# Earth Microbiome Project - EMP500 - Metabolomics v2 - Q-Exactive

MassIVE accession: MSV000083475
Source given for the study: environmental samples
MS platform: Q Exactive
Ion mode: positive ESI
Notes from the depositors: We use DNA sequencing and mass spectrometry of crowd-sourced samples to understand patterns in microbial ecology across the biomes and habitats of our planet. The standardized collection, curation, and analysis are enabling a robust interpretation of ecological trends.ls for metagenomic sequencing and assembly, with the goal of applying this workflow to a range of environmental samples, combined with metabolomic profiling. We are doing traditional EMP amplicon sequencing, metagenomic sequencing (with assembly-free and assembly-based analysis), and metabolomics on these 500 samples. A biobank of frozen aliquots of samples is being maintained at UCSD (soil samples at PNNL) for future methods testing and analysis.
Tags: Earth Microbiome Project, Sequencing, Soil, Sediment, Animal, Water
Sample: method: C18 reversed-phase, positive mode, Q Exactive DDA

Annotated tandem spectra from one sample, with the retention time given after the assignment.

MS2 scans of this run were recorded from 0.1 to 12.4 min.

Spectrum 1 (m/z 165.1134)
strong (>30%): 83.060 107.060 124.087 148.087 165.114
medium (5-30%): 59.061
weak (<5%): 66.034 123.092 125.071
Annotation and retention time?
Composition C8H13N4+; not identified further. (p = 1.00). Observed at 708 s.
Peak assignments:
59.061 C2H7N2+
66.034 C4H4N+ (C4H9N3 lost)
83.060 C4H7N2+ (C4H6N2 lost)
107.060 C6H7N2+ (C2H6N2 lost)
124.087 C6H10N3+ (C2H3N lost)
148.087 C8H10N3+ (NH3 lost)
165.114 C8H13N4+ (precursor)

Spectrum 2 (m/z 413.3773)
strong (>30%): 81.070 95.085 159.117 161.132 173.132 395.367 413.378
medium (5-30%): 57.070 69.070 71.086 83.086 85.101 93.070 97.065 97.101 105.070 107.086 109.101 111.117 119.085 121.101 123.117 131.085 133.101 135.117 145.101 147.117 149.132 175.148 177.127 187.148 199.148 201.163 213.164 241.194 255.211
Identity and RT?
Level 3: related to the [M+H-H2O]+ ion of 7alpha-Hydroxycholesterol, CC(C)CCCC(C)C1CCC2C3C(O)C=C4CC(O)CCC4(C)C3CCC12C, with +C2H4 (+28.0313 Da). That gives C29H49O+. Observed at 549 s.
Peak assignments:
57.070 C4H9+
69.070 C5H9+
71.086 C5H11+
81.070 C6H9+
83.086 C6H11+
85.101 C6H13+
93.070 C7H9+
95.085 C7H11+
97.101 C7H13+
105.070 C8H9+
107.086 C8H11+
109.101 C8H13+
111.117 C8H15+
119.085 C9H11+
123.117 C9H15+
131.085 C10H11+
145.101 C11H13+
147.117 C11H15+
149.132 C11H17+
159.117 C12H15+
161.132 C12H17+
173.132 C13H17+
175.148 C13H19+
177.127 C12H17O+
187.148 C14H19+
199.148 C15H19+
201.163 C15H21+
213.164 C16H21+
241.194 C18H25+
255.211 C19H27+
395.367 C29H47+ (H2O lost)
413.378 C29H49O+ (precursor)

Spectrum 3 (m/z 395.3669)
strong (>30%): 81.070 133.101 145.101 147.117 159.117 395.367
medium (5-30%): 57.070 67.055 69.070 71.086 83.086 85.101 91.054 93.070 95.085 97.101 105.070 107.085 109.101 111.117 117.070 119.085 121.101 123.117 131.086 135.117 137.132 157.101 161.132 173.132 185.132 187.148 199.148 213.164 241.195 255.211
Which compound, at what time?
Composition C29H47+; not identified further. Likely class: Steroids and steroid derivatives. (p = 0.99). Observed at 549 s.
Peak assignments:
57.070 C4H9+
67.055 C5H7+
69.070 C5H9+
71.086 C5H11+
81.070 C6H9+
83.086 C6H11+
85.101 C6H13+
91.054 C7H7+
93.070 C7H9+
95.085 C7H11+
97.101 C7H13+
105.070 C8H9+
107.085 C8H11+
109.101 C8H13+
111.117 C8H15+
117.070 C9H9+
119.085 C9H11+
123.117 C9H15+
131.086 C10H11+
137.132 C10H17+
145.101 C11H13+
147.117 C11H15+
157.101 C12H13+
159.117 C12H15+
161.132 C12H17+
173.132 C13H17+
185.132 C14H17+
187.148 C14H19+
199.148 C15H19+
213.164 C16H21+
241.195 C18H25+
255.211 C19H27+
395.367 C29H47+ (precursor)

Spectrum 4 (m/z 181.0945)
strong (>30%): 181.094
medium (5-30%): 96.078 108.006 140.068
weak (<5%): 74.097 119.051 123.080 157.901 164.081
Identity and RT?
C7H14N2NaO2+; most likely C7H14N2O2 as [M+Na]+. No structure assigned. (p = 0.97). Observed at 710 s.
Peak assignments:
74.097 C4H12N+
96.078 C4H11NNa+ (C3H3NO2 lost)
108.006 C3H3NNaO2+ (C4H11N lost)
140.068 C5H11NNaO2+ (C2H3N lost)
181.094 C7H14N2NaO2+ (precursor)
Structure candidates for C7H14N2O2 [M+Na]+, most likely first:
N-(diethylcarbamoyl)acetamide, CCN(CC)C(=O)NC(C)=O, p=14%
not listed, p=86%

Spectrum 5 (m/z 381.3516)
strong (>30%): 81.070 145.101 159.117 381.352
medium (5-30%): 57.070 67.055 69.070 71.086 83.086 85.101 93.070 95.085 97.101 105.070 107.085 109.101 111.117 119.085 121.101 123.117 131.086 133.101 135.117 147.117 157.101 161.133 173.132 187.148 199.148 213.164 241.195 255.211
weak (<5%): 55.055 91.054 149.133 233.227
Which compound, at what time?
Composition C28H45+; not identified further. (p = 0.97). Observed at 532 s.
Peak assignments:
55.055 C4H7+
57.070 C4H9+
67.055 C5H7+
69.070 C5H9+
71.086 C5H11+
81.070 C6H9+
83.086 C6H11+
85.101 C6H13+
91.054 C7H7+
93.070 C7H9+
95.085 C7H11+
97.101 C7H13+
105.070 C8H9+
107.085 C8H11+
109.101 C8H13+
111.117 C8H15+
119.085 C9H11+
123.117 C9H15+
131.086 C10H11+
145.101 C11H13+
147.117 C11H15+
149.133 C11H17+
157.101 C12H13+
159.117 C12H15+
161.133 C12H17+
173.132 C13H17+
187.148 C14H19+
199.148 C15H19+
213.164 C16H21+
233.227 C17H29+
241.195 C18H25+
255.211 C19H27+
381.352 C28H45+ (precursor)

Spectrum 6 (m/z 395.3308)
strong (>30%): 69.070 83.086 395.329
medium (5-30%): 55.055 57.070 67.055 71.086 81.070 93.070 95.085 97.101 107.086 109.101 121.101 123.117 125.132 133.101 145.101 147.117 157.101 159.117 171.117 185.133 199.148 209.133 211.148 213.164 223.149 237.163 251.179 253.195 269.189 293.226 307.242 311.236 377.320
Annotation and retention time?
Composition C28H43O+; not identified further. (p = 1.00). Observed at 527 s.
Peak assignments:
55.055 C4H7+
57.070 C4H9+
67.055 C5H7+
69.070 C5H9+
71.086 C5H11+
81.070 C6H9+
83.086 C6H11+
93.070 C7H9+
95.085 C7H11+
97.101 C7H13+
107.086 C8H11+
109.101 C8H13+
123.117 C9H15+
125.132 C9H17+
145.101 C11H13+
147.117 C11H15+
157.101 C12H13+
159.117 C12H15+
171.117 C13H15+
185.133 C14H17+
199.148 C15H19+
209.133 C16H17+
211.148 C16H19+
213.164 C16H21+
237.163 C18H21+
251.179 C19H23+
253.195 C19H25+
269.189 C19H25O+
293.226 C22H29+
307.242 C23H31+ (C5H12O lost)
311.236 C22H31O+ (C6H12 lost)
377.320 C28H41+ (H2O lost)
395.329 C28H43O+ (precursor)

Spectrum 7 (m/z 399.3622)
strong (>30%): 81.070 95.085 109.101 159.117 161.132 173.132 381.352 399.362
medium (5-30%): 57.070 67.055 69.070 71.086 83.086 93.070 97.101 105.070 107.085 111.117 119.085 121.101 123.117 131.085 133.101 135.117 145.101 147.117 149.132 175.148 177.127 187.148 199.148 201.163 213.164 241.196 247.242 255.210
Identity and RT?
Composition C28H47O+; not identified further. (p = 1.00). Observed at 533 s.
Peak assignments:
57.070 C4H9+
67.055 C5H7+
69.070 C5H9+
71.086 C5H11+
81.070 C6H9+
83.086 C6H11+
93.070 C7H9+
95.085 C7H11+
97.101 C7H13+
105.070 C8H9+
107.085 C8H11+
109.101 C8H13+
111.117 C8H15+
119.085 C9H11+
123.117 C9H15+
131.085 C10H11+
145.101 C11H13+
147.117 C11H15+
149.132 C11H17+
159.117 C12H15+
161.132 C12H17+
173.132 C13H17+
175.148 C13H19+
177.127 C12H17O+
187.148 C14H19+
199.148 C15H19+
201.163 C15H21+
213.164 C16H21+
241.196 C18H25+
247.242 C18H31+
255.210 C19H27+
381.352 C28H45+ (H2O lost)
399.362 C28H47O+ (precursor)
Structure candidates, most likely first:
ergosta-5,7-dien-3betabeta-ol, CC(C)C(C)CCC(C)C1CCC2C3=CC=C4CC(O)CCC4(C)C3CCC21C as [M+H]+, p=9%
CC(C)C(C)CCC(C)C1CCC2C3C(O)C(O)C4CC(O)CCC4(C)C3CCC12C as [M+H-2H2O]+ (in silico), p=3%
not listed, p=88%

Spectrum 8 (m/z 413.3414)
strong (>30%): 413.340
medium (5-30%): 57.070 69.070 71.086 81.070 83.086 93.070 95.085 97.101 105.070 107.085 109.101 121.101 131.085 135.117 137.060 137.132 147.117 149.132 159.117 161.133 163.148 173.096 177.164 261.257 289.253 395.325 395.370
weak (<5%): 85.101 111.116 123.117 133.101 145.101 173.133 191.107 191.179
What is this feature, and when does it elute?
Composition C28H45O2+; not identified further. (p = 1.00). Observed at 547 s.
Peak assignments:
57.070 C4H9+
69.070 C5H9+
71.086 C5H11+
81.070 C6H9+
83.086 C6H11+
85.101 C6H13+
93.070 C7H9+
95.085 C7H11+
97.101 C7H13+
105.070 C8H9+
107.085 C8H11+
109.101 C8H13+
111.116 C8H15+
123.117 C9H15+
131.085 C10H11+
137.060 C8H9O2+
137.132 C10H17+
145.101 C11H13+
147.117 C11H15+
149.132 C11H17+
159.117 C12H15+
161.133 C12H17+
163.148 C12H19+
173.096 C12H13O+
173.133 C13H17+
177.164 C13H21+
191.107 C12H15O2+
191.179 C14H23+
261.257 C19H33+
289.253 C20H33O+
413.340 C28H45O2+ (precursor)
Structure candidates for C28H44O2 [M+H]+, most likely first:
1alpha-hydroxyvitamin D2, C=C1C(=CC=C2CCCC3(C)C2CCC3C(C)C=CC(C)C(C)C)CC(O)CC1O, p=11%
not listed, p=89%

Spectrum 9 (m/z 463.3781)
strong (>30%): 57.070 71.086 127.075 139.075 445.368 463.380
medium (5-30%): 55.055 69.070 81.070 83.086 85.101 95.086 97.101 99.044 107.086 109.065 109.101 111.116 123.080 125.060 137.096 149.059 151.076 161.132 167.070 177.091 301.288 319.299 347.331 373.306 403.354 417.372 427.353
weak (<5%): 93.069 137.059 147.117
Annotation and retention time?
Composition C29H51O4+; not identified further. (p = 0.98). Observed at 554 s.
Peak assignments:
55.055 C4H7+
57.070 C4H9+
69.070 C5H9+
71.086 C5H11+
81.070 C6H9+
83.086 C6H11+
85.101 C6H13+
93.069 C7H9+
95.086 C7H11+
97.101 C7H13+
99.044 C5H7O2+
107.086 C8H11+
109.065 C7H9O+
109.101 C8H13+
111.116 C8H15+
123.080 C8H11O+
125.060 C7H9O2+
127.075 C7H11O2+
137.059 C8H9O2+
137.096 C9H13O+
139.075 C8H11O2+
147.117 C11H15+
149.059 C9H9O2+
151.076 C9H11O2+
161.132 C12H17+
167.070 C9H11O3+
177.091 C11H13O2+
301.288 C22H37+
319.299 C22H39O+
347.331 C24H43O+
417.372 C28H49O2+ (CH2O2 lost)
445.368 C29H49O3+ (H2O lost)
463.380 C29H51O4+ (precursor)

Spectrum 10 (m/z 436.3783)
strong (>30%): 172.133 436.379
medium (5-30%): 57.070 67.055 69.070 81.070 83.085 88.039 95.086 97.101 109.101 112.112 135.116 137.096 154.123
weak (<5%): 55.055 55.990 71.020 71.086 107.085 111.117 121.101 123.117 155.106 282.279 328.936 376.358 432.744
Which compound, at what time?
Composition C27H50NO3+; not identified further. (p = 0.94). Observed at 537 s.
Peak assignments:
55.055 C4H7+
57.070 C4H9+
67.055 C5H7+
69.070 C5H9+
71.086 C5H11+
81.070 C6H9+
83.085 C6H11+
88.039 C3H6NO2+
95.086 C7H11+
97.101 C7H13+
107.085 C8H11+
109.101 C8H13+
111.117 C8H15+
112.112 C7H14N+
123.117 C9H15+
137.096 C9H13O+
154.123 C9H16NO+
155.106 C9H15O2+
172.133 C9H18NO2+
282.279 C18H36NO+
376.358 C25H46NO+ (C2H4O2 lost)
436.379 C27H50NO3+ (precursor)

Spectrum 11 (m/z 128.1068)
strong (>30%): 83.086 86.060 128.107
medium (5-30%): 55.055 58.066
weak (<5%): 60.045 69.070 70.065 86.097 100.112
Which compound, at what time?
Composition C7H14NO+; not identified further. (p = 1.00). Observed at 709 s.
Peak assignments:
55.055 C4H7+ (C3H7NO lost)
58.066 C3H8N+ (C4H6O lost)
83.086 C6H11+ (CH3NO lost)
86.060 C4H8NO+ (C3H6 lost)
128.107 C7H14NO+ (precursor)

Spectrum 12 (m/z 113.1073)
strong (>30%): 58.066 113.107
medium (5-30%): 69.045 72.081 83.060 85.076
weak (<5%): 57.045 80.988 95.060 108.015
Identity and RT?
C6H13N2+; most likely C6H12N2 as [M+H]+. No structure assigned. Likely class: Organonitrogen compounds. (p = 0.81). Observed at 703 s.
Peak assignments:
58.066 C3H8N+ (C3H5N lost)
69.045 C3H5N2+ (C3H8 lost)
72.081 C4H10N+ (C2H3N lost)
83.060 C4H7N2+ (C2H6 lost)
85.076 C4H9N2+ (C2H4 lost)
113.107 C6H13N2+ (precursor)
Structure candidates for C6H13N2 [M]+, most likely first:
cyanomethyl-ethyl-dimethylazanium, CC[N+](C)(C)CC#N, p=15%
not listed, p=85%

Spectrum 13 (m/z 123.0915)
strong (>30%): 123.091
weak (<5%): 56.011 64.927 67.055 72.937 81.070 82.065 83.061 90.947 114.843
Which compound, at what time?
Composition C7H11N2+; not identified further. (p = 0.99). Observed at 705 s.
Peak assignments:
67.055 C5H7+ (C2H4N2 lost)
81.070 C6H9+ (CH2N2 lost)
82.065 C5H8N+ (C2H3N lost)
83.061 C4H7N2+ (C3H4 lost)
123.091 C7H11N2+ (precursor)

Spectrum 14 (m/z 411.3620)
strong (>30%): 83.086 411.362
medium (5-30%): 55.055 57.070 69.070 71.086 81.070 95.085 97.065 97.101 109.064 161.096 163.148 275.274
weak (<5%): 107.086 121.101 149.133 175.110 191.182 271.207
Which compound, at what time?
Composition C29H47O+; not identified further. Likely class: Steroids and steroid derivatives. (p = 1.00). Observed at 615 s.
Peak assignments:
55.055 C4H7+
57.070 C4H9+
69.070 C5H9+
71.086 C5H11+
81.070 C6H9+
83.086 C6H11+
95.085 C7H11+
97.065 C6H9O+
97.101 C7H13+
107.086 C8H11+
109.064 C7H9O+
149.133 C11H17+
161.096 C11H13O+
163.148 C12H19+
275.274 C20H35+
411.362 C29H47O+ (precursor)

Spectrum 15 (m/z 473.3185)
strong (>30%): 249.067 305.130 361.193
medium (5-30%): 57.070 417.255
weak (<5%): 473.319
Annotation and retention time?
C29H46O3P+; most likely C29H45O3P as [M+H]+. No structure assigned. (p = 0.92). Observed at 544 s.
Peak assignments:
57.070 C4H9+
249.067 C13H14O3P+
305.130 C17H22O3P+
361.193 C21H30O3P+
417.255 C25H38O3P+ (C4H8 lost)
473.319 C29H46O3P+ (precursor)
Structure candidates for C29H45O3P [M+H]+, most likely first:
CC(C)(C)c1ccc(OP(C)(=O)Oc2ccc(C(C)(C)C)cc2C(C)(C)C)c(C(C)(C)C)c1, p=25%
bis(2,4-ditert-butylphenyl) methyl phosphite, COP(Oc1ccc(C(C)(C)C)cc1C(C)(C)C)Oc1ccc(C(C)(C)C)cc1C(C)(C)C, p=14%
Cc1cc(C(C)(C)C)c(OP(O)Oc2ccc(C(C)(C)C)cc2C(C)(C)C)c(C(C)(C)C)c1, p=11%
not listed, p=50%

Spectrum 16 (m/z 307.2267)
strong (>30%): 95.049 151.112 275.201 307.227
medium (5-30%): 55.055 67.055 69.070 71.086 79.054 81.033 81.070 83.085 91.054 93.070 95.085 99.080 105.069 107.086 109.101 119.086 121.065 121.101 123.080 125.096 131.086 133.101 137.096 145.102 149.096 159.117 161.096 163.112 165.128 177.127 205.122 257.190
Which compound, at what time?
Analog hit: FA 18:3;O2 | [M+H-H2O]+ | delta +14.0157 | +CH2. That gives C19H31O3+. Suggests one more CH2 (methylated form or homolog). The formula is firmer than the structure. Observed at 527 s.
Peak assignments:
55.055 C4H7+
67.055 C5H7+
69.070 C5H9+
71.086 C5H11+
79.054 C6H7+
81.033 C5H5O+
81.070 C6H9+
83.085 C6H11+
91.054 C7H7+
93.070 C7H9+
95.049 C6H7O+
95.085 C7H11+
99.080 C6H11O+
105.069 C8H9+
107.086 C8H11+
109.101 C8H13+
119.086 C9H11+
121.065 C8H9O+
123.080 C8H11O+
125.096 C8H13O+
131.086 C10H11+
137.096 C9H13O+
145.102 C11H13+
149.096 C10H13O+
151.112 C10H15O+
159.117 C12H15+
161.096 C11H13O+
163.112 C11H15O+
165.128 C11H17O+
177.127 C12H17O+
205.122 C13H17O2+
275.201 C18H27O2+ (CH4O lost)
307.227 C19H31O3+ (precursor)
